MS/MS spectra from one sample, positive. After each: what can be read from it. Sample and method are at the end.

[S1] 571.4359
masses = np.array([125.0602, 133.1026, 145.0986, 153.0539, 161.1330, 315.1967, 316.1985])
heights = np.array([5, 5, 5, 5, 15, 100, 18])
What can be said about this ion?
The ion is C36H59O5+. Confidence 0.92. Eluted at 11.9 min.
Assigned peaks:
m/z 125.0602 C7H9O2+
m/z 153.0539 C8H9O3+
m/z 161.1330 C12H17+
m/z 315.1967 C20H27O3+

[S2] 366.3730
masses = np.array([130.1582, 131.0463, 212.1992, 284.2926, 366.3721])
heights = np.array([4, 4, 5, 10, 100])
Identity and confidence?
The ion is C24H48NO+. Confidence 0.91. Eluted at 10.7 min.
Possible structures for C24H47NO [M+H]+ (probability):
N-cyclohexyloctadecanamide, CCCCCCCCCCCCCCCCCC(=O)NC1CCCCC1 0.11
something else 0.89
Assigned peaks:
m/z 130.1582 C8H20N+
m/z 212.1992 C13H26NO+
m/z 284.2926 C18H38NO+ loss of C6H10
m/z 366.3721 precursor

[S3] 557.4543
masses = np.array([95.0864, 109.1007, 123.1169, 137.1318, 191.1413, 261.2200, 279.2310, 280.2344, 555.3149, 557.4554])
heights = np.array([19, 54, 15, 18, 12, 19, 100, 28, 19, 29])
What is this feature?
The ion is C36H61O4+. Confidence 1.00. Eluted at 7.6 min.
Assigned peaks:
m/z 95.0864 C7H11+
m/z 109.1007 C8H13+
m/z 123.1169 C9H15+
m/z 137.1318 C10H17+
m/z 261.2200 C18H29O+
m/z 279.2310 C18H31O2+
m/z 557.4554 precursor

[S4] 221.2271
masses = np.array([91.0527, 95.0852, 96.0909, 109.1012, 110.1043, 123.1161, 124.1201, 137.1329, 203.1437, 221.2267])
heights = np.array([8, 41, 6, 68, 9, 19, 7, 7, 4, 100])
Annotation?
The ion is C16H29+. Confidence 0.92. Eluted at 8.4 min.
Assigned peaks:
m/z 95.0852 C7H11+
m/z 109.1012 C8H13+
m/z 123.1161 C9H15+ loss of C7H14
m/z 137.1329 C10H17+ loss of C6H12
m/z 221.2267 precursor

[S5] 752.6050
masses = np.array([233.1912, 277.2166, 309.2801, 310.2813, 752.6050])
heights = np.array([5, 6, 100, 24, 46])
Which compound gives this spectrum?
Likely formula C44H78O8 ([M+NH4]+, ion C44H82NO8+). Class: Benzene and substituted derivatives. Confidence 0.92. Eluted at 12.4 min.
Possible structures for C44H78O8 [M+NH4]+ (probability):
CCCCCCCCC=CCCCCCCCC(=O)OCCOCCOCCOCCOCCOCCOc1ccc(CCCCCCCC)cc1 (in silico) 0.20
something else 0.80
Assigned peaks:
m/z 277.2166 C18H29O2+
m/z 309.2801 C20H37O2+
m/z 752.6050 precursor

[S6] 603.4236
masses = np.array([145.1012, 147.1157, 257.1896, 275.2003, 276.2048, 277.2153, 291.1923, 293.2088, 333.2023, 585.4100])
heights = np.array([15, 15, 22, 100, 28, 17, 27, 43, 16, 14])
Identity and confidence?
C40H56FO3+ fits the precursor and fragments; [M+H]+ of C40H55FO3. Structure not assigned. Eluted at 5.0 min.
Assigned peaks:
m/z 147.1157 C11H15+
m/z 293.2088 C18H29O3+
m/z 333.2023 C24H26F+
m/z 585.4100 C40H54FO2+ loss of H2O

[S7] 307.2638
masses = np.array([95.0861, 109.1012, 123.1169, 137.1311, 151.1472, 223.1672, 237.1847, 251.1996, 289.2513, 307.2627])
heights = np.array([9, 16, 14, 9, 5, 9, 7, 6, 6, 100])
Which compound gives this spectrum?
The ion is C20H35O2+. Confidence 1.00. Eluted at 8.5 min.
Assigned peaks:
m/z 95.0861 C7H11+
m/z 109.1012 C8H13+
m/z 123.1169 C9H15+
m/z 151.1472 C11H19+
m/z 237.1847 C15H25O2+ loss of C5H10
m/z 251.1996 C16H27O2+ loss of C4H8
m/z 289.2513 C20H33O+ loss of H2O
m/z 307.2627 precursor

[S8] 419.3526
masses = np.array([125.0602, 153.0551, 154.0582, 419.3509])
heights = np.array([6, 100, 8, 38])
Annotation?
Likely formula C27H46O3 ([M+H]+, ion C27H47O3+). Confidence 0.91. Eluted at 11.1 min.
Possible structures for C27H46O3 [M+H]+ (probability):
CCCCCCCCCCCCCCCCCCCCC1=CC(=O)C=C(OC)C1=O (in silico) 0.08
COc1c(O)cc(O)cc1CCC(C)CCCC(C)CCCC(C)CCC=C(C)C 0.04
something else 0.88
Assigned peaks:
m/z 125.0602 C7H9O2+
m/z 153.0551 C8H9O3+
m/z 419.3509 precursor

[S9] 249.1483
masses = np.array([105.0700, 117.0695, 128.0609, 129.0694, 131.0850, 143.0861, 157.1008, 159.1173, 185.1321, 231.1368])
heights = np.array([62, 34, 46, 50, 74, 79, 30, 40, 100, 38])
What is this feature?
The ion is C15H21O3+. Class: Prenol lipids. Confidence 1.00. Eluted at 3.4 min.
Assigned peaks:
m/z 105.0700 C8H9+
m/z 117.0695 C9H9+
m/z 128.0609 C10H8+•
m/z 129.0694 C10H9+
m/z 131.0850 C10H11+
m/z 143.0861 C11H11+
m/z 157.1008 C12H13+ loss of C3H8O3
m/z 159.1173 C12H15+ loss of C3H6O3
m/z 185.1321 C14H17+ loss of CH2O2 + H2O
m/z 231.1368 C15H19O2+ loss of H2O

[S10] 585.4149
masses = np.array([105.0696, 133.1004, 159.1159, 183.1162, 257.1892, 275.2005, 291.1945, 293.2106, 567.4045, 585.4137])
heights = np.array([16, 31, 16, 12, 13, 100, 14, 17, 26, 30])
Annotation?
The ion is C36H57O6+. Confidence 0.95. Eluted at 5.0 min.
Assigned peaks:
m/z 105.0696 C8H9+
m/z 133.1004 C10H13+
m/z 159.1159 C12H15+
m/z 183.1162 C14H15+
m/z 257.1892 C18H25O+
m/z 275.2005 C18H27O2+
m/z 291.1945 C18H27O3+
m/z 293.2106 C18H29O3+
m/z 567.4045 C36H55O5+ loss of H2O
m/z 585.4137 precursor

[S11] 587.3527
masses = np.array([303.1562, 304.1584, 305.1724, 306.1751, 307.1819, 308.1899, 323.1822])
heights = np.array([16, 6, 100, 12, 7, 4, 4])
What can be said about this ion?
The ion is C32H52NaO8+. Confidence 0.98. Eluted at 3.6 min.
Assigned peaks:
m/z 303.1562 C16H24NaO4+
m/z 323.1822 C16H28NaO5+

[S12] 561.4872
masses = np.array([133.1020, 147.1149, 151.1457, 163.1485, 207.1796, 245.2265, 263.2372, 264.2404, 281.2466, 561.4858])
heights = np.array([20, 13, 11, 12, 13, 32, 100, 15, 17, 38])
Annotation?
The ion is C36H65O4+. Class: Fatty Acyls. Confidence 1.00. Eluted at 8.1 min.
Assigned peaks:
m/z 133.1020 C10H13+
m/z 163.1485 C12H19+
m/z 245.2265 C18H29+
m/z 263.2372 C18H31O+
m/z 281.2466 C18H33O2+
m/z 561.4858 precursor

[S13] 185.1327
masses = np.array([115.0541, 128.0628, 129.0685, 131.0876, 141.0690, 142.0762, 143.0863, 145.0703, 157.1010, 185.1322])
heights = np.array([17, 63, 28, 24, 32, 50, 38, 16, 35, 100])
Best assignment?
The ion is C14H17+. Another ion of the same compound would help confirm this. Confidence 0.97. Eluted at 3.3 min.
Assigned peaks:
m/z 115.0541 C9H7+ loss of C5H10
m/z 128.0628 C10H8+•
m/z 141.0690 C11H9+ loss of C3H8
m/z 143.0863 C11H11+ loss of C3H6
m/z 157.1010 C12H13+ loss of C2H4
m/z 185.1322 precursor

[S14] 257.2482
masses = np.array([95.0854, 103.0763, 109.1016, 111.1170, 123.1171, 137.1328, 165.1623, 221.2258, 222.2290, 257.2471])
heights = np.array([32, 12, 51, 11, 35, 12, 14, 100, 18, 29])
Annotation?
The ion is C16H33O2+. Confidence 1.00. Eluted at 8.4 min.
Assigned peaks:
m/z 95.0854 C7H11+
m/z 103.0763 C5H11O2+
m/z 109.1016 C8H13+
m/z 111.1170 C8H15+
m/z 123.1171 C9H15+
m/z 137.1328 C10H17+
m/z 221.2258 C16H29+ loss of 2 H2O
m/z 257.2471 precursor

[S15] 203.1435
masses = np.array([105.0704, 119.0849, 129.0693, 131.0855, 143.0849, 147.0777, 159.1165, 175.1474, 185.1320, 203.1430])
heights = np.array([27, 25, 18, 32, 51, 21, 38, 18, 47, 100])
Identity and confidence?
The ion is C14H19O+. Confidence 0.99. Eluted at 3.3 min.
Assigned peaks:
m/z 105.0704 C8H9+ loss of C6H10O
m/z 119.0849 C9H11+ loss of C5H8O
m/z 129.0693 C10H9+ loss of C4H10O
m/z 131.0855 C10H11+ loss of C4H8O
m/z 143.0849 C11H11+ loss of C3H8O
m/z 159.1165 C12H15+ loss of C2H4O
m/z 175.1474 C13H19+ loss of CO
m/z 185.1320 C14H17+ loss of H2O
m/z 203.1430 precursor

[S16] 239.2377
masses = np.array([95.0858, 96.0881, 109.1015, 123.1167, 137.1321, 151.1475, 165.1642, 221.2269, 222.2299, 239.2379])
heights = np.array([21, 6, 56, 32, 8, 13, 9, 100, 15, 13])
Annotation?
The ion is C16H31O+. Confidence 0.92. Eluted at 8.4 min.
Assigned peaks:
m/z 95.0858 C7H11+
m/z 109.1015 C8H13+
m/z 123.1167 C9H15+
m/z 137.1321 C10H17+
m/z 151.1475 C11H19+ loss of C5H12O
m/z 165.1642 C12H21+ loss of C4H10O
m/z 221.2269 C16H29+ loss of H2O
m/z 239.2379 precursor

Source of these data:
Species: Cyanobacteria
MS platform: maXis
Data set: Cyanobacteria Plate 32 33 34
Keywords: cyanobacterial extracts
